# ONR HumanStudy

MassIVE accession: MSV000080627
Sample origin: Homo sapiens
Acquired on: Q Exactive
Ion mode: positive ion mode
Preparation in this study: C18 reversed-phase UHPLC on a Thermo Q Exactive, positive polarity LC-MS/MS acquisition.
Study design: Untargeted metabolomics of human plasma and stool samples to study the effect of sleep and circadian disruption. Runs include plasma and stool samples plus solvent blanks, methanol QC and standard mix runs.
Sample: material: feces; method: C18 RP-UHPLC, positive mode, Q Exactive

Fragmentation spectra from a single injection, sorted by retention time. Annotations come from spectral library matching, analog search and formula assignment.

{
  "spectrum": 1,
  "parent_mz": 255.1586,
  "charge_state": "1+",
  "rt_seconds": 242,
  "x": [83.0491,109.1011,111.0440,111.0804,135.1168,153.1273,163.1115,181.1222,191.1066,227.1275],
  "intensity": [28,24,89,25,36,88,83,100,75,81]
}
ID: Likely formula C14H22O4 ([M+H]+, ion C14H23O4+). Estimated probability 0.96.
Peaks: 83.0491 C5H7O+ (C9H16O3 lost); 109.1011 C8H13+ (C6H10O4 lost); 111.0440 C6H7O2+ (C8H16O2 lost); 111.0804 C7H11O+ (C7H12O3 lost); 135.1168 C10H15+ (C4H8O4 lost); 153.1273 C10H17O+ (C4H6O3 lost); 163.1115 C11H15O+ (C3H8O3 lost); 181.1222 C11H17O2+ (C3H6O2 lost); 191.1066 C12H15O2+ (C2H8O2 lost); 227.1275 C12H19O4+ (C2H4 lost)
Possible structures for C14H22O4 [M+H]+ (probability): ethyl 7-(3-hydroxy-5-oxocyclopenten-1-yl)heptanoate, CCOC(=O)CCCCCCC1=CC(O)CC1=O 10%; ethyl 7-(2,5-dioxocyclopentyl)heptanoate, CCOC(=O)CCCCCCC1C(=O)CCC1=O 10%; none of these 80%

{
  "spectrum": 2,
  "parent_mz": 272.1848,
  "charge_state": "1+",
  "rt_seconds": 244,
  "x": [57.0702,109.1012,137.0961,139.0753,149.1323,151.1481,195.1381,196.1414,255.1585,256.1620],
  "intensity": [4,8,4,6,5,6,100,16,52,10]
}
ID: The ion is C14H26NO4+. Estimated probability 1.00.
Peaks: 57.0702 C4H9+; 109.1012 C8H13+ (C6H13NO4 lost); 139.0753 C8H11O2+ (C6H15NO2 lost); 149.1323 C11H17+ (C3H9NO4 lost); 151.1481 C11H19+ (C3H7NO4 lost); 195.1381 C12H19O2+ (C2H7NO2 lost); 255.1585 C14H23O4+ (NH3 lost)

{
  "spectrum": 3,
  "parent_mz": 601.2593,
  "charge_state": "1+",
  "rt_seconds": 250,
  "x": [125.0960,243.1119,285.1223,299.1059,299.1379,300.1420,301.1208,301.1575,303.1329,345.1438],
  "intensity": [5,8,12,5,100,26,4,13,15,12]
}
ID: Unknown.

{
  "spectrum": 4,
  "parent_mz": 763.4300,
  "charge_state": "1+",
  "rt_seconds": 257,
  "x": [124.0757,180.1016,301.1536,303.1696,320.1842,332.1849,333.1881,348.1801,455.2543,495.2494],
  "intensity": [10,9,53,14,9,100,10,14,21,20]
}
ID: Unassigned.

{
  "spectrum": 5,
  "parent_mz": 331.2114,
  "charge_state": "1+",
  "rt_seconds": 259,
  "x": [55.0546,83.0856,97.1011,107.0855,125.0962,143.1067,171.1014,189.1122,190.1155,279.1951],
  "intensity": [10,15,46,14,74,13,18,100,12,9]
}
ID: Likely formula C17H30O6 ([M+H]+, ion C17H31O6+). Estimated probability 0.97.
Peaks: 55.0546 C4H7+; 83.0856 C6H11+; 97.1011 C7H13+; 107.0855 C8H11+; 143.1067 C8H15O2+ (C9H16O4 lost); 171.1014 C9H15O3+ (C8H16O3 lost); 189.1122 C9H17O4+ (C8H14O2 lost)
Possible structures for C17H30O6 [M+H]+ (probability): O=C(O)CCCCCCCOC(=O)CCCCCCCC(=O)O (in silico) 10%; none of these 90%

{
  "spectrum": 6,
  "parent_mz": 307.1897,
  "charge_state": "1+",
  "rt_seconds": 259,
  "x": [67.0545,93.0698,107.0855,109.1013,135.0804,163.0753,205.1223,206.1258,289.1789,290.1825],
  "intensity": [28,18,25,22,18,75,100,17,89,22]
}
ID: The ion is C18H27O4+. Possibly formed in the source. Estimated probability 1.00.
Peaks: 67.0545 C5H7+; 93.0698 C7H9+; 107.0855 C8H11+; 109.1013 C8H13+ (C10H14O4 lost); 135.0804 C9H11O+ (C9H16O3 lost); 163.0753 C10H11O2+ (C8H16O2 lost); 205.1223 C13H17O2+ (C5H10O2 lost); 289.1789 C18H25O3+ (H2O lost)

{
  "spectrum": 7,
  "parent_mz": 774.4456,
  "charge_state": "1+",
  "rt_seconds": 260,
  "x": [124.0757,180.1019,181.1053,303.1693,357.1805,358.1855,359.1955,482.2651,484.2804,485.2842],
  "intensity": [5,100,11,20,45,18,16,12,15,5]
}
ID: Unknown.

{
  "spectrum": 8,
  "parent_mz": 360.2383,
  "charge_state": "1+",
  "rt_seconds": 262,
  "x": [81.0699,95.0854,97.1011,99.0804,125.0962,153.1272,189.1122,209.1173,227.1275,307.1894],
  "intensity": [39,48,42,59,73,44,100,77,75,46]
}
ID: Likely formula C18H30O6 ([M+NH4]+, ion C18H34NO6+). Estimated probability 0.98.
Peaks: 81.0699 C6H9+; 95.0854 C7H11+; 97.1011 C7H13+; 99.0804 C6H11O+; 153.1272 C10H17O+; 189.1122 C9H17O4+ (C9H17NO2 lost); 227.1275 C12H19O4+ (C6H15NO2 lost); 307.1894 C18H27O4+ (2 H2O + NH3 lost)

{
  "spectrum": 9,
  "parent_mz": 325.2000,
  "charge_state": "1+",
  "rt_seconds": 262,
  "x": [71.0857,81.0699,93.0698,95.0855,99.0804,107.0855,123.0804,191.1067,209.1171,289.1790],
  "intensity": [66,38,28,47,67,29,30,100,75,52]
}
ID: The ion is C18H29O5+. Estimated probability 0.99.
Peaks: 71.0857 C5H11+; 81.0699 C6H9+; 93.0698 C7H9+; 95.0855 C7H11+; 99.0804 C6H11O+; 107.0855 C8H11+; 191.1067 C12H15O2+ (C6H14O3 lost); 209.1171 C12H17O3+ (C6H12O2 lost); 289.1790 C18H25O3+ (2 H2O lost)

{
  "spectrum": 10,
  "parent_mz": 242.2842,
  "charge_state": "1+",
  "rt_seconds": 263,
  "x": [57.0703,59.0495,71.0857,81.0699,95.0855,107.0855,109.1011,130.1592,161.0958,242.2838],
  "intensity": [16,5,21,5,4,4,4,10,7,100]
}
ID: The ion is C16H36N+. Class: Organonitrogen compounds. Estimated probability 0.99.
Peaks: 57.0703 C4H9+ (C12H27N lost); 71.0857 C5H11+ (C11H25N lost); 130.1592 C8H20N+ (C8H16 lost); 242.2838 precursor

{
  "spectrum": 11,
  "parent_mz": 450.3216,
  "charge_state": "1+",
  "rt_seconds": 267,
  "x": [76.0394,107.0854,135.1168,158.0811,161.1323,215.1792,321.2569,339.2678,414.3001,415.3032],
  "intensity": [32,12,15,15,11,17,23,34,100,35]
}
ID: Neutral formula C26H43NO5 ([M+H]+); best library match Glycoursodeoxycholic acid, SMILES CC(CCC(=O)NCC(=O)O)C1CCC2C3C(O)CC4CC(O)CCC4(C)C3CCC12C. The spectrum does not separate it from glycodeoxycholic acid (CC(CCC(=O)NCC(=O)O)C1CCC2C3CCC4CC(O)CCC4(C)C3CC(O)C12C).
Peaks: 76.0394 C2H6NO2+; 107.0854 C8H11+; 135.1168 C10H15+; 158.0811 C7H12NO3+; 161.1323 C12H17+; 215.1792 C16H23+; 321.2569 C24H33+ (C2H11NO5 lost); 339.2678 C24H35O+ (C2H9NO4 lost); 414.3001 C26H40NO3+ (2 H2O lost)

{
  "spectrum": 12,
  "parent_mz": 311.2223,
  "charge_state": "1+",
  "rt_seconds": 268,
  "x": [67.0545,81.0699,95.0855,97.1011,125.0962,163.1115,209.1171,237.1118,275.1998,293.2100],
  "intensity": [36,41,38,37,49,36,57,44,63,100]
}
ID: The ion is C18H31O4+. Class: Fatty Acyls. Estimated probability 1.00.
Peaks: 67.0545 C5H7+; 81.0699 C6H9+; 95.0855 C7H11+; 97.1011 C7H13+; 163.1115 C11H15O+ (C7H16O3 lost); 209.1171 C12H17O3+ (C6H14O lost); 275.1998 C18H27O2+ (2 H2O lost); 293.2100 C18H29O3+ (H2O lost)

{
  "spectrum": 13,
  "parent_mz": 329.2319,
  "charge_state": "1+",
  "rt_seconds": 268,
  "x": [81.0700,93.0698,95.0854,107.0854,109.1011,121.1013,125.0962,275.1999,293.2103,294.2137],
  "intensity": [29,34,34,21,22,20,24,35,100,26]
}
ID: The ion is C18H33O5+. Estimated probability 1.00.
Peaks: 81.0700 C6H9+; 93.0698 C7H9+; 95.0854 C7H11+; 107.0854 C8H11+; 109.1011 C8H13+; 121.1013 C9H13+; 275.1999 C18H27O2+ (3 H2O lost); 293.2103 C18H29O3+ (2 H2O lost)

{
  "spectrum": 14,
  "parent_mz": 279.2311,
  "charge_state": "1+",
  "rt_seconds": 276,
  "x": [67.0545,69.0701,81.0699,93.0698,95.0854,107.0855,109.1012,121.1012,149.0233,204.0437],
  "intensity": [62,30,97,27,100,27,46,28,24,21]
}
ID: The ion is C18H31O2+. Estimated probability 1.00.
Peaks: 67.0545 C5H7+; 69.0701 C5H9+; 81.0699 C6H9+ (C12H22O2 lost); 93.0698 C7H9+ (C11H22O2 lost); 95.0854 C7H11+ (C11H20O2 lost); 107.0855 C8H11+ (C10H20O2 lost); 109.1012 C8H13+ (C10H18O2 lost); 121.1012 C9H13+ (C9H18O2 lost)

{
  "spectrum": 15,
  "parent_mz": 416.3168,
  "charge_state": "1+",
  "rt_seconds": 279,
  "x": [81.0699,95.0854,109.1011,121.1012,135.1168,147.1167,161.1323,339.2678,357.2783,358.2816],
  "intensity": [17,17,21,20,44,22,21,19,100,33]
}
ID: The ion is C26H42NO3+. Estimated probability 0.96.
Peaks: 81.0699 C6H9+; 95.0854 C7H11+; 109.1011 C8H13+; 121.1012 C9H13+; 135.1168 C10H15+; 147.1167 C11H15+; 161.1323 C12H17+; 339.2678 C24H35O+ (C2H7NO2 lost); 357.2783 C24H37O2+ (C2H5NO lost)

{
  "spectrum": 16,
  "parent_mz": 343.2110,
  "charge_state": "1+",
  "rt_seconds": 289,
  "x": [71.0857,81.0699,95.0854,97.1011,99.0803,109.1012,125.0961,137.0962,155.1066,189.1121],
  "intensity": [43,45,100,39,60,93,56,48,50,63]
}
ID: The ion is C18H31O6+. Estimated probability 0.96.
Peaks: 71.0857 C5H11+; 81.0699 C6H9+; 95.0854 C7H11+; 97.1011 C7H13+; 99.0803 C6H11O+; 109.1012 C8H13+; 137.0962 C9H13O+; 155.1066 C9H15O2+ (C9H16O4 lost); 189.1121 C9H17O4+ (C9H14O2 lost)

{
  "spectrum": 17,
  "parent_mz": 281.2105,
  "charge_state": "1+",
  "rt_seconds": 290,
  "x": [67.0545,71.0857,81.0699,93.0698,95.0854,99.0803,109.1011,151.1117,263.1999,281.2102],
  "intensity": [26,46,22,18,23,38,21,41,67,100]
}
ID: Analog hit: FA 18:3;O2 | [M+H-H2O]+ | delta -12.0000 | -C. Ion formula C17H29O3+. The link is tentative.
Peaks: 67.0545 C5H7+; 71.0857 C5H11+; 81.0699 C6H9+; 93.0698 C7H9+ (C10H20O3 lost); 95.0854 C7H11+ (C10H18O3 lost); 99.0803 C6H11O+ (C11H18O2 lost); 109.1011 C8H13+ (C9H16O3 lost); 151.1117 C10H15O+ (C7H14O2 lost); 263.1999 C17H27O2+ (H2O lost); 281.2102 precursor

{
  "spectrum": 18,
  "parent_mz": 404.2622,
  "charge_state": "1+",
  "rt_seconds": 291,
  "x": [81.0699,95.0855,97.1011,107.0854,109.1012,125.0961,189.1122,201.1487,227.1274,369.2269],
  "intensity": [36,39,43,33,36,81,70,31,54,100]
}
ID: Likely formula C20H34O7 ([M+NH4]+, ion C20H38NO7+). Estimated probability 0.93.
Peaks: 81.0699 C6H9+; 95.0855 C7H11+; 97.1011 C7H13+; 107.0854 C8H11+; 109.1012 C8H13+; 189.1122 C9H17O4+; 201.1487 C11H21O3+; 227.1274 C12H19O4+ (C8H19NO3 lost); 369.2269 C20H33O6+ (H2O + NH3 lost)

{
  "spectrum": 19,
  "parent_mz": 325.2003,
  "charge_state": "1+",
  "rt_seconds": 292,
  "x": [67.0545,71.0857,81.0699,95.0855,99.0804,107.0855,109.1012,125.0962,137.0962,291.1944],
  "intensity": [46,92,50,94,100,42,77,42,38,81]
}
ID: Best ion formula, uncertain: C18H29O5+. Estimated probability 0.85.
Peaks: 67.0545 C5H7+; 71.0857 C5H11+; 81.0699 C6H9+; 95.0855 C7H11+; 99.0804 C6H11O+; 107.0855 C8H11+; 109.1012 C8H13+; 137.0962 C9H13O+ (C9H16O4 lost)

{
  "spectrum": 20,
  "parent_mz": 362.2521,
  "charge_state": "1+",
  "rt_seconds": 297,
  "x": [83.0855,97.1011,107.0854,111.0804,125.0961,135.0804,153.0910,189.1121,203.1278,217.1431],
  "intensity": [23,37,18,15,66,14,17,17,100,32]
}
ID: The ion is C18H36NO6+. Estimated probability 0.95.
Peaks: 83.0855 C6H11+; 97.1011 C7H13+; 107.0854 C8H11+; 111.0804 C7H11O+; 135.0804 C9H11O+; 153.0910 C9H13O2+; 189.1121 C9H17O4+ (C9H19NO2 lost); 203.1278 C10H19O4+ (C8H17NO2 lost); 217.1431 C11H21O4+ (C7H15NO2 lost)

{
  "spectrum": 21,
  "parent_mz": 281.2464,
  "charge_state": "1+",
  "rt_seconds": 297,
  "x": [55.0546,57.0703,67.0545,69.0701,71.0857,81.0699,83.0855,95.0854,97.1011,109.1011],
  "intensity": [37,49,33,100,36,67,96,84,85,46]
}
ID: The ion is C18H33O2+. Class: Fatty Acyls. Estimated probability 1.00.
Peaks: 55.0546 C4H7+; 57.0703 C4H9+; 67.0545 C5H7+; 69.0701 C5H9+; 71.0857 C5H11+; 81.0699 C6H9+; 83.0855 C6H11+ (C12H22O2 lost); 95.0854 C7H11+ (C11H22O2 lost); 97.1011 C7H13+ (C11H20O2 lost); 109.1011 C8H13+ (C10H20O2 lost)

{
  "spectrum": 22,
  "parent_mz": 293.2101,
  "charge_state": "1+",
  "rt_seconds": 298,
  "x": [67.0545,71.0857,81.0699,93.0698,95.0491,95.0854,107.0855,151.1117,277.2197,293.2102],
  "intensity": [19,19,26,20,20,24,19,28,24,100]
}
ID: The ion is C18H29O3+. Class: Fatty Acyls. Estimated probability 1.00.
Peaks: 67.0545 C5H7+; 71.0857 C5H11+; 81.0699 C6H9+; 93.0698 C7H9+; 95.0491 C6H7O+ (C12H22O2 lost); 95.0854 C7H11+ (C11H18O3 lost); 107.0855 C8H11+ (C10H18O3 lost); 151.1117 C10H15O+ (C8H14O2 lost); 293.2102 precursor

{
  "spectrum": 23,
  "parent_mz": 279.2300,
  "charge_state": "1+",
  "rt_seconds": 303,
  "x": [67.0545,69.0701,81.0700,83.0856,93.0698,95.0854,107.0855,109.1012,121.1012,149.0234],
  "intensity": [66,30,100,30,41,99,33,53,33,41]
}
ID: The ion is C18H31O2+. Class: Fatty Acyls. Estimated probability 1.00.
Peaks: 67.0545 C5H7+; 69.0701 C5H9+; 81.0700 C6H9+ (C12H22O2 lost); 83.0856 C6H11+ (C12H20O2 lost); 93.0698 C7H9+ (C11H22O2 lost); 95.0854 C7H11+ (C11H20O2 lost); 107.0855 C8H11+ (C10H20O2 lost); 109.1012 C8H13+ (C10H18O2 lost); 121.1012 C9H13+ (C9H18O2 lost)

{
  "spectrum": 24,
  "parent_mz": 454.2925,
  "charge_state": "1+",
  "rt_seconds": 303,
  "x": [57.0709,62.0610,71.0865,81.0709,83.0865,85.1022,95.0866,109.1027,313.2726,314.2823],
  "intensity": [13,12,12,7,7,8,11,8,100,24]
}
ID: Lipid: LPE 16:0 (C21H44NO7P, [M+H]+).
Peaks: 57.0709 C4H9+; 62.0610 C2H8NO+; 71.0865 C5H11+; 81.0709 C6H9+; 83.0865 C6H11+; 85.1022 C6H13+; 313.2726 C19H37O3+ (C2H8NO4P lost)

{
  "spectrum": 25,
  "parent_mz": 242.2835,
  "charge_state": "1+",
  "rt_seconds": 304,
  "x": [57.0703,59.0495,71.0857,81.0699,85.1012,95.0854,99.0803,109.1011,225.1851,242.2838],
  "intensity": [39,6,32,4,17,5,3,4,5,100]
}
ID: The ion is C16H36N+. Estimated probability 1.00.
Peaks: 57.0703 C4H9+ (C12H27N lost); 71.0857 C5H11+ (C11H25N lost); 85.1012 C6H13+ (C10H23N lost); 242.2838 precursor

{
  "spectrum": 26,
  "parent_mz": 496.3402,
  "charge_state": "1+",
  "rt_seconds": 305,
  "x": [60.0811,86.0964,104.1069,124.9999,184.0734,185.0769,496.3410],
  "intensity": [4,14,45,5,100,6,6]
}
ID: Lipid: LPC 16:0 (C24H50NO7P, [M+H]+). The spectrum gives chain length, not branching or attachment site.
Peaks: 86.0964 C5H12N+; 104.1069 C5H14NO+; 124.9999 C2H6O4P+; 184.0734 C5H15NO4P+; 496.3410 precursor

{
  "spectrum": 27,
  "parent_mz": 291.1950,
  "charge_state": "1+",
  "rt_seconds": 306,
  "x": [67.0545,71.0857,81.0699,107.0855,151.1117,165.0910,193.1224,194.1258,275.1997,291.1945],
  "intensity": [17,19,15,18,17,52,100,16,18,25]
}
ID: The ion is C18H27O3+. Estimated probability 0.99.
Peaks: 67.0545 C5H7+; 71.0857 C5H11+; 81.0699 C6H9+; 107.0855 C8H11+ (C10H16O3 lost); 151.1117 C10H15O+ (C8H12O2 lost); 165.0910 C10H13O2+ (C8H14O lost); 193.1224 C12H17O2+ (C6H10O lost); 291.1945 precursor

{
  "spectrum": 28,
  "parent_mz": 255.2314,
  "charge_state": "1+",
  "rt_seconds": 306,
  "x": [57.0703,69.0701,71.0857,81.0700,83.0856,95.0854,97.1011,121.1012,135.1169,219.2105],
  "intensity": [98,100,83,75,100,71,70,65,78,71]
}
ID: The ion is C16H31O2+. Class: Fatty Acyls. Estimated probability 1.00.
Peaks: 57.0703 C4H9+ (C12H22O2 lost); 69.0701 C5H9+ (C11H22O2 lost); 71.0857 C5H11+ (C11H20O2 lost); 81.0700 C6H9+ (C10H22O2 lost); 83.0856 C6H11+ (C10H20O2 lost); 95.0854 C7H11+ (C9H20O2 lost); 97.1011 C7H13+ (C9H18O2 lost); 121.1012 C9H13+ (C7H18O2 lost); 135.1169 C10H15+ (C6H16O2 lost); 219.2105 C16H27+ (2 H2O lost)

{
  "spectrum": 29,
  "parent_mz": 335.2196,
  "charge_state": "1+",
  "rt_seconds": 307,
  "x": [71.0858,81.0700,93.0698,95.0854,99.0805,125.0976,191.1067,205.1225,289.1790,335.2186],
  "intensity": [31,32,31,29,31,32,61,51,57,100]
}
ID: Not annotated.

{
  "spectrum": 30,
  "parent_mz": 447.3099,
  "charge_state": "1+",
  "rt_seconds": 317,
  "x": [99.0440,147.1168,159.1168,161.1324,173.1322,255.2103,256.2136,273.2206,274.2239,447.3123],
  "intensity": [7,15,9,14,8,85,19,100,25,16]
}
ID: Likely formula C27H42O5 ([M+H]+, ion C27H43O5+). Class: Steroids and steroid derivatives. Estimated probability 0.96.
Peaks: 99.0440 C5H7O2+; 147.1168 C11H15+; 159.1168 C12H15+; 161.1324 C12H17+; 173.1322 C13H17+; 255.2103 C19H27+ (C8H16O5 lost); 273.2206 C19H29O+ (C8H14O4 lost); 447.3123 precursor
Possible structures for C27H42O5 [M+H]+ (probability): CC1COC2(OC3CC4C5CCC6CC(O)CCC6(C)C5CCC4(C)C3C2C)C(O)C1=O 30%; CC1C2C(CC3C4CCC5CC(O)CCC5(C)C4CCC32C)OC12CCC(C(=O)O)CO2 (in silico) 4%; none of these 66%

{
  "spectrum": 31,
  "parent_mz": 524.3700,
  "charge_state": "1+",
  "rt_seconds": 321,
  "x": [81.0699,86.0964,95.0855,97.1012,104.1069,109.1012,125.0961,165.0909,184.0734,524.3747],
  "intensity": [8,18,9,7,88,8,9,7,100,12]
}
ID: Fragments are those of a lysophosphatidylcholine. Mass fits LPC 18:0, C26H54NO7P, as [M+H]+. Branching and the place of the chain on the backbone are not determined.
Peaks: 81.0699 C6H9+; 86.0964 C5H12N+; 95.0855 C7H11+; 97.1012 C7H13+; 104.1069 C5H14NO+; 109.1012 C8H13+; 165.0909 C10H13O2+; 184.0734 C5H15NO4P+; 524.3747 precursor

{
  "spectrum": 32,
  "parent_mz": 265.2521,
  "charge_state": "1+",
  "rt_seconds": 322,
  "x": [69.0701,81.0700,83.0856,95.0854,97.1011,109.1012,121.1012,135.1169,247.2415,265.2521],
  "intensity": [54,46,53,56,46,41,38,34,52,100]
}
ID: The ion is C18H33O+. Class: Fatty Acyls. Estimated probability 1.00.
Peaks: 69.0701 C5H9+ (C13H24O lost); 81.0700 C6H9+ (C12H24O lost); 83.0856 C6H11+ (C12H22O lost); 95.0854 C7H11+ (C11H22O lost); 97.1011 C7H13+ (C11H20O lost); 109.1012 C8H13+ (C10H20O lost); 121.1012 C9H13+ (C9H20O lost); 135.1169 C10H15+ (C8H18O lost); 247.2415 C18H31+ (H2O lost); 265.2521 precursor

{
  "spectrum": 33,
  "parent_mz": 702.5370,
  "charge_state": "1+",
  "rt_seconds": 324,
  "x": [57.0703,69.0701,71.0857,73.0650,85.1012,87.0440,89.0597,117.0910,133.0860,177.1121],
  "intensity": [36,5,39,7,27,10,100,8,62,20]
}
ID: Likely formula C35H72O12 ([M+NH4]+, ion C35H76NO12+). Class: Organooxygen compounds. Estimated probability 0.96.
Peaks: 57.0703 C4H9+; 69.0701 C5H9+; 71.0857 C5H11+; 73.0650 C4H9O+; 85.1012 C6H13+; 87.0440 C4H7O2+; 89.0597 C4H9O2+; 117.0910 C6H13O2+; 133.0860 C6H13O3+; 177.1121 C8H17O4+
Possible structures for C35H72O12 [M+NH4]+ (probability): CCCCCCCCCCCCCOCCOCCOCCOCCOCCOCCOCCOCCOCCOCCOCCO 30%; CC(C)CCCCCCCCCCOCCOCCOCCOCCOCCOCCOCCOCCOCCOCCOCCO 8%; none of these 62%

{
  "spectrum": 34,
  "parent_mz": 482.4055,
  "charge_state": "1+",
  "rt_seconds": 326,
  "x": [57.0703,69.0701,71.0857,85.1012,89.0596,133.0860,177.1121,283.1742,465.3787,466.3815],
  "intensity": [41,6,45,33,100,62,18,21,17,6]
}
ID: Likely formula C25H52O7 ([M+NH4]+, ion C25H56NO7+). Estimated probability 1.00.
Peaks: 57.0703 C4H9+; 69.0701 C5H9+; 71.0857 C5H11+; 85.1012 C6H13+; 283.1742 C12H27O7+ (C13H29N lost); 465.3787 C25H53O7+ (NH3 lost)
Possible structures for C25H52O7 [M+NH4]+ (probability): CCCCCCCCCCCCCOCCOCCOCCOCCOCCOCCO 30%; CC(C)CCCCCCCCCCOCCOCCOCCOCCOCCOCCO 11%; none of these 59%

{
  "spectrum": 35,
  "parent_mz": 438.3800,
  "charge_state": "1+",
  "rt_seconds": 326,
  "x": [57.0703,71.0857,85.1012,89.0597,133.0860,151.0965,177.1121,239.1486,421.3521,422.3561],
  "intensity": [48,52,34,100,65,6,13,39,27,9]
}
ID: Likely formula C23H48O6 ([M+NH4]+, ion C23H52NO6+). Estimated probability 0.98.
Peaks: 57.0703 C4H9+; 71.0857 C5H11+; 85.1012 C6H13+; 151.0965 C6H15O4+; 239.1486 C10H23O6+ (C13H29N lost); 421.3521 C23H49O6+ (NH3 lost)
Possible structures for C23H48O6 [M+NH4]+ (probability): 2-[2-[2-[2-(2-tridecoxyethoxy)ethoxy]ethoxy]ethoxy]ethanol, CCCCCCCCCCCCCOCCOCCOCCOCCOCCO 30%; none of these 70%

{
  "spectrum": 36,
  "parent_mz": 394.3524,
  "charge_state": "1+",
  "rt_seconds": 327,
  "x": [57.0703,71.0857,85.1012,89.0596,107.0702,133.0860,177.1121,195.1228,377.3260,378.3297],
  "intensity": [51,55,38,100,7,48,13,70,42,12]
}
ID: Likely formula C21H44O5 ([M+NH4]+, ion C21H48NO5+). Class: Organooxygen compounds. Estimated probability 0.99.
Peaks: 57.0703 C4H9+; 71.0857 C5H11+; 85.1012 C6H13+; 107.0702 C4H11O3+; 195.1228 C8H19O5+ (C13H29N lost); 377.3260 C21H45O5+ (NH3 lost)
Possible structures for C21H44O5 [M+NH4]+ (probability): 2-[2-[2-(2-tridecoxyethoxy)ethoxy]ethoxy]ethanol, CCCCCCCCCCCCCOCCOCCOCCOCCO 30%; 2-[2-[2-[2-(11-methyldodecoxy)ethoxy]ethoxy]ethoxy]ethanol, CC(C)CCCCCCCCCCOCCOCCOCCOCCO 5%; none of these 65%

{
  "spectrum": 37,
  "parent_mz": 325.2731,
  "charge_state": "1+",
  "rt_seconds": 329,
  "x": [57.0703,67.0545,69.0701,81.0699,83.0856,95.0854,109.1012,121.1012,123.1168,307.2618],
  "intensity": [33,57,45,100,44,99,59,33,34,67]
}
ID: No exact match. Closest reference: FA 16:1 ([M+H-H2O]+ 237.2213), shifted by +88.0524 (+C4H8O2). Ion formula C20H37O3+. Treat the relationship as a lead only.
Peaks: 57.0703 C4H9+; 67.0545 C5H7+; 69.0701 C5H9+; 81.0699 C6H9+; 83.0856 C6H11+; 95.0854 C7H11+; 109.1012 C8H13+; 121.1012 C9H13+; 123.1168 C9H15+; 307.2618 C20H35O2+ (H2O lost)

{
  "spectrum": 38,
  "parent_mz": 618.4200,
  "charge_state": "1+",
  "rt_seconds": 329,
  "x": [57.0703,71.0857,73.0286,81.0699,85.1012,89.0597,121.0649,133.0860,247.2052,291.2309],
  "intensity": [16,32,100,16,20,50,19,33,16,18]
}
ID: Best ion formula, uncertain: C32H60NO10+. Estimated probability 0.63.
Peaks: 57.0703 C4H9+; 71.0857 C5H11+; 73.0286 C3H5O2+; 81.0699 C6H9+; 85.1012 C6H13+; 89.0597 C4H9O2+; 121.0649 C8H9O+; 133.0860 C6H13O3+; 247.2052 C17H27O+; 291.2309 C19H31O2+
Possible structures for C32H56O10 [M+NH4]+ (probability): CCCCCCCCCc1ccc(OCCOCCOCCOCCOCCOCCOCCOCCOC=O)cc1 (in silico) 10%; CCCCCCCCCc1ccc(OCCOCCOCCOCCOCCOCCOCCOCCC(=O)O)cc1 4%; none of these 86%
